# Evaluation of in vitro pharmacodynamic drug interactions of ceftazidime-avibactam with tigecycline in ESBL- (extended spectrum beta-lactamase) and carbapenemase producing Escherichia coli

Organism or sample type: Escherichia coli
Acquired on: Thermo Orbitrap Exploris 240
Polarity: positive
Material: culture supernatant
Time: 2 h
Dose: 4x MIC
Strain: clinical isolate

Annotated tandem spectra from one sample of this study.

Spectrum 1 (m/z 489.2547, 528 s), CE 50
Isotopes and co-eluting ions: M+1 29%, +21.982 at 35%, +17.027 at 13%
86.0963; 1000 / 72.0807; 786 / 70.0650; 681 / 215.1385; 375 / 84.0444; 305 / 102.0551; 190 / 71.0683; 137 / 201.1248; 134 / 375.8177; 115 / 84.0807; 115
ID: C21H37N4O9+; most likely C21H36N4O9 as [M+H]+. No structure assigned. Class: Polypeptides. Confidence 0.96.
Peak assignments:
70.0650 = C4H8N+
72.0807 = C4H10N+
84.0444 = C4H6NO+
84.0807 = C5H10N+
86.0963 = C5H12N+
102.0551 = C4H8NO2+
215.1385 = C10H19N2O3+

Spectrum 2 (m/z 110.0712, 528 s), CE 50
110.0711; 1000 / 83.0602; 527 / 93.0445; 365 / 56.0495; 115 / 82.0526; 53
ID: The ion is C5H8N3+. May be an in-source fragment. Confidence 1.00.
Peak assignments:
56.0495 = C3H6N+ loss of C2H2N2
83.0602 = C4H7N2+ loss of HCN
93.0445 = C5H5N2+ loss of NH3
110.0711 = C5H8N3+ precursor

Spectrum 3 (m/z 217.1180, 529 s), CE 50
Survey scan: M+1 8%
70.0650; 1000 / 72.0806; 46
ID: C9H17N2O4+; most likely C9H16N2O4 as [M+H]+. No structure assigned. Class: Carboxylic acids and derivatives. Confidence 1.00.
Peak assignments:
70.0650 = C4H8N+ loss of C5H9NO4
72.0806 = C4H10N+ loss of C5H7NO4
Possible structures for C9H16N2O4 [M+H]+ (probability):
prolylthreonine, CC(O)C(NC(=O)C1CCCN1)C(=O)O 0.45
none of these 0.55
